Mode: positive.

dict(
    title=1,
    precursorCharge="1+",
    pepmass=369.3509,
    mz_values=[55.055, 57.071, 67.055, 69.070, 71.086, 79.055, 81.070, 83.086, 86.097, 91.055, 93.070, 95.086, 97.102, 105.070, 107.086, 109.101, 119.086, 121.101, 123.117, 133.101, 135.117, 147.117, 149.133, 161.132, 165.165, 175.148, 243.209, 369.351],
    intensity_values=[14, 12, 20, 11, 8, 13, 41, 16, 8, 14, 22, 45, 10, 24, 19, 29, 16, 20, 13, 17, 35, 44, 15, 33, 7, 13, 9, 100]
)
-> Level 4: C27H45+. Retention time: 5.6 min.
Peaks:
  55.055 C4H7+
  57.071 C4H9+
  67.055 C5H7+
  69.070 C5H9+
  71.086 C5H11+
  79.055 C6H7+
  81.070 C6H9+
  83.086 C6H11+
  91.055 C7H7+
  93.070 C7H9+
  95.086 C7H11+
  97.102 C7H13+
  105.070 C8H9+
  107.086 C8H11+
  109.101 C8H13+
  119.086 C9H11+
  121.101 C9H13+
  123.117 C9H15+
  133.101 C10H13+
  135.117 C10H15+
  147.117 C11H15+
  149.133 C11H17+
  161.132 C12H17+
  165.165 C12H21+
  175.148 C13H19+ (C14H26 lost)
  369.351 C27H45+ precursor

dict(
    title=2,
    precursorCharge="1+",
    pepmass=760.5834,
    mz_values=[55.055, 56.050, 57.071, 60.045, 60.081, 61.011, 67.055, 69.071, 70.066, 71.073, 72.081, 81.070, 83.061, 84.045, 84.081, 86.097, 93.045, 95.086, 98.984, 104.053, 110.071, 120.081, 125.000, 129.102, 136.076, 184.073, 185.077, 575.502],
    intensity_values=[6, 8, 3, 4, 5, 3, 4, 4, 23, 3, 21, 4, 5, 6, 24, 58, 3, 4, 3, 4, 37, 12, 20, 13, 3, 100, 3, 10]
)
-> Level 3: PC 34:1 | C42H82NO8P | [M+H]+. Retention time: 5.7 min.
Peaks:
  55.055 C4H7+
  56.050 C3H6N+
  60.081 C3H10N+
  67.055 C5H7+
  69.071 C5H9+
  70.066 C4H8N+
  72.081 C4H10N+
  81.070 C6H9+
  84.045 C4H6NO+
  84.081 C5H10N+
  86.097 C5H12N+
  120.081 C8H10N+
  125.000 C2H6O4P+
  184.073 C5H15NO4P+
  575.502 C37H67O4+ (C5H16NO4P lost)

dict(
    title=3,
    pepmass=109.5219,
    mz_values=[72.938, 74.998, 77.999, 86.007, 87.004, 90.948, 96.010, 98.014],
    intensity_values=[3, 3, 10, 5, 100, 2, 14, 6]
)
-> Not annotated. Retention time: 5.8 min.

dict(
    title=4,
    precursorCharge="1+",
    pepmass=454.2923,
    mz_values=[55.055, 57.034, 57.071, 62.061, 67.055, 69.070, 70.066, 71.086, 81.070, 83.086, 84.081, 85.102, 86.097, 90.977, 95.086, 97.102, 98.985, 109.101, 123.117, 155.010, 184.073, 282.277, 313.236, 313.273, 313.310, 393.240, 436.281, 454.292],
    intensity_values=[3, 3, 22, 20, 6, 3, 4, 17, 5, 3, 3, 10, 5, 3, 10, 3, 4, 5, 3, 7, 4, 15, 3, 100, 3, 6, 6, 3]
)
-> Fragments are those of a lysophosphatidylethanolamine. Mass fits LPE 16:0, C21H44NO7P, as [M+H]+. Branching and the place of the chain on the backbone are not determined. Retention time: 5.8 min.
Peaks:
  57.071 C4H9+
  62.061 C2H8NO+
  67.055 C5H7+
  70.066 C4H8N+
  71.086 C5H11+
  81.070 C6H9+
  85.102 C6H13+
  95.086 C7H11+
  98.985 H4O4P+
  109.101 C8H13+
  155.010 C3H8O5P+
  313.273 C19H37O3+ (C2H8NO4P lost)
  393.240 C19H38O6P+ (C2H7NO lost)
  436.281 C21H43NO6P+ (H2O lost)
  454.292 C21H45NO7P+ precursor

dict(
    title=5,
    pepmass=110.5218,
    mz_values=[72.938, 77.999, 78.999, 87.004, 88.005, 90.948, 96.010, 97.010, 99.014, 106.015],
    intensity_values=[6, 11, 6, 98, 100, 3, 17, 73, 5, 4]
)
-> Unassigned. Retention time: 5.8 min.

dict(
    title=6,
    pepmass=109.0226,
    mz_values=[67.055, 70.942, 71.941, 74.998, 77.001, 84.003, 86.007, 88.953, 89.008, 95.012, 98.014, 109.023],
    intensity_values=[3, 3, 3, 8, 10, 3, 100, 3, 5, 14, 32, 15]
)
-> Unassigned. Retention time: 5.8 min.

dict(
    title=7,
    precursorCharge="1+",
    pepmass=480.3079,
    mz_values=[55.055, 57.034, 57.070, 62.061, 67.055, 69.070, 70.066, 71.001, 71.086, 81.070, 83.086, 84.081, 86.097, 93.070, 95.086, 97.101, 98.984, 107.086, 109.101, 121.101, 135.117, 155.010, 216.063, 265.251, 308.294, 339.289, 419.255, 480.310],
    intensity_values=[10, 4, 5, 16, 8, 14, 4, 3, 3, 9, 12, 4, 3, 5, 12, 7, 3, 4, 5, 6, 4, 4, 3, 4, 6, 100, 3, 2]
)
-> Lipid: LPE 18:1 (C23H46NO7P, [M+H]+). Retention time: 5.8 min.
Peaks:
  55.055 C4H7+
  57.034 C3H5O+
  57.070 C4H9+
  62.061 C2H8NO+
  67.055 C5H7+
  69.070 C5H9+
  81.070 C6H9+
  83.086 C6H11+
  93.070 C7H9+
  95.086 C7H11+
  97.101 C7H13+
  109.101 C8H13+
  121.101 C9H13+
  135.117 C10H15+
  155.010 C3H8O5P+
  308.294 C20H38NO+ (C3H9O6P lost)
  339.289 C21H39O3+ (C2H8NO4P lost)
  480.310 C23H47NO7P+ precursor

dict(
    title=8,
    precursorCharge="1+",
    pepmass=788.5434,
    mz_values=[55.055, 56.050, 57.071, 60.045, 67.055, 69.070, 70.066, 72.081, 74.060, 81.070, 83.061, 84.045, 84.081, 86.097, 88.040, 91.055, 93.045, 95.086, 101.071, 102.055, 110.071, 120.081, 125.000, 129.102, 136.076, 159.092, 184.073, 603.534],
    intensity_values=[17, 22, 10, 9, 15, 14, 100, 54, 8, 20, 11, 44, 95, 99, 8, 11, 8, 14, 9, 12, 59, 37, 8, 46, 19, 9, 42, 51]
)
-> PS 36:2, C42H78NO10P, [M+H]+; phosphatidylserine by its class-specific fragments. Retention time: 5.9 min.
Peaks:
  55.055 C4H7+
  56.050 C3H6N+
  57.071 C4H9+
  60.045 C2H6NO+
  67.055 C5H7+
  69.070 C5H9+
  70.066 C4H8N+
  72.081 C4H10N+
  74.060 C3H8NO+
  81.070 C6H9+
  84.045 C4H6NO+
  84.081 C5H10N+
  88.040 C3H6NO2+
  91.055 C7H7+
  95.086 C7H11+
  102.055 C4H8NO2+
  120.081 C8H10N+
  136.076 C8H10NO+
  603.534 C39H71O4+ (C3H8NO6P lost)

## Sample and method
MS platform: Q Exactive Plus
Run type: blank
Method: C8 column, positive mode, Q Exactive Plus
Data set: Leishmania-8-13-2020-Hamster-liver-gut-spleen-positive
